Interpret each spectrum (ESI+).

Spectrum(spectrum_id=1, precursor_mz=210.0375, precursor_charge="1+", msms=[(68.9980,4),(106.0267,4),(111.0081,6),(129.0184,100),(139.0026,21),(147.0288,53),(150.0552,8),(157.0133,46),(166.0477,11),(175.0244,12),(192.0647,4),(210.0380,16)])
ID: Composition C7H9NNaO5+; not identified further. Class: Carboxylic acids and derivatives. This ion alone may not settle the call. Observed at 0.4 min.

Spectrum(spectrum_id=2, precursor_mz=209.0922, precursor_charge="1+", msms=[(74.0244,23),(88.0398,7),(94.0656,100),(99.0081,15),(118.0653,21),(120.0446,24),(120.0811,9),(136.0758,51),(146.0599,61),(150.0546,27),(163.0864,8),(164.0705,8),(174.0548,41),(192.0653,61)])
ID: Main product ions: 192.0653 C10H10NO3+, 146.0599 C9H8NO+, 136.0758 C8H10NO+, 94.0656 C6H8N+. [M+H]+, C10H12N2O3, C(=O)(CC(N)C(=O)O)c1ccccc1N, Kynurenine [level 2]. Class: Organooxygen compounds. Observed at 0.5 min.

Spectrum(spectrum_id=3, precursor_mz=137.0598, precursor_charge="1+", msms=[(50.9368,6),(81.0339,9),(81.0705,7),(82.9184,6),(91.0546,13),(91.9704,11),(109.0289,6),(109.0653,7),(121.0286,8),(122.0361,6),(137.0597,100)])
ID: Fragments: 121.0286 C7H5O2+, 109.0653 C7H9O+, 109.0289 C6H5O2+, 91.0546 C7H7+, 81.0705 C6H9+, 81.0339 C5H5O+. C8H9O2+; most likely C8H8O2 as [M+H]+. No structure assigned. Observed at 0.6 min.
Possible structures for C8H8O2 [M+H]+ (probability): Benzodioxan, c1ccc2c(c1)OCCO2: 0.31; Phenylacetic acid, O=C(O)Cc1ccccc1: 0.07; not listed: 0.62

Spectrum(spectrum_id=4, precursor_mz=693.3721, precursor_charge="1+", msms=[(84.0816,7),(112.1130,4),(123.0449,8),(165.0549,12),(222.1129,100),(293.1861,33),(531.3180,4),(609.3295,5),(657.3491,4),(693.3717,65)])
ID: C34H53N4O11+; most likely C34H52N4O11 as [M+H]+. No structure assigned. Class: Phenols. Observed at 0.7 min.

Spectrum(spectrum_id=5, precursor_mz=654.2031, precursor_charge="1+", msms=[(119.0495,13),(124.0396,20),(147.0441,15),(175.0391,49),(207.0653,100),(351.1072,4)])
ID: Peaks explained: 207.0653 C11H11O4+, 175.0391 C10H7O3+. Tentative composition C29H36NO16+. Observed at 0.9 min.

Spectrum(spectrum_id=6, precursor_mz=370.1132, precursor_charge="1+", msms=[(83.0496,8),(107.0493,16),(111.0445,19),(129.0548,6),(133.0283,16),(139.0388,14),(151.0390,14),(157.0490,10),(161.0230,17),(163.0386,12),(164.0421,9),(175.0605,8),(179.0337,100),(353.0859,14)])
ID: Assigned ions: 179.0337 C9H7O4+, 111.0445 C6H7O2+. C16H20NO9+; most likely C16H16O9 as [M+NH4]+. No structure assigned. Observed at 1.1 min.
Possible structures for C16H16O9 [M+NH4]+ (probability): Chlorogenoquinone (Not validated), O=C(C=CC1=CC(=O)C(=O)C=C1)OC1CC(O)(C(=O)O)CC(O)C1O: 0.18; not listed: 0.82

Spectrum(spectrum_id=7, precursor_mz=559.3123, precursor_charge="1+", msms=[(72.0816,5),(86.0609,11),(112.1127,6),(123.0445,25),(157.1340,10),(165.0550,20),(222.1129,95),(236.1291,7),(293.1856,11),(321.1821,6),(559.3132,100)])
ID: Assigned ions: 293.1856 C16H25N2O3+, 222.1129 C12H16NO3+, 165.0550 C9H9O3+, 157.1340 C8H17N2O+, 123.0445 C7H7O2+, 86.0609 C4H8NO+. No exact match. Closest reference: Kukoamine B, NCCCN(CCCCNCCCNC(=O)CCc1ccc(O)c(O)c1)C(=O)CCc1ccc(O)c(O)c1 ([M+H]+ 531.3177), shifted by +27.9949 (+CO). 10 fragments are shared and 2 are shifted. Likely C29H42N4O7, observed as [M+H]+. The formula is firmer than the structure. Observed at 1.1 min.

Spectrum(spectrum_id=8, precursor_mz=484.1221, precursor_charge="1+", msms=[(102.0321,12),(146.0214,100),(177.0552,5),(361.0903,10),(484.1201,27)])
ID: C22H23NNaO10+; most likely C22H23NO10 as [M+Na]+. No structure assigned. Class: Cinnamic acids and derivatives. Observed at 1.1 min.

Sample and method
Organism: Solanum tuberosum
Mass spectrometer: Orbitrap
Extract: methanol with 1% acetic acid
Material: tuber skin (periderm)
MassIVE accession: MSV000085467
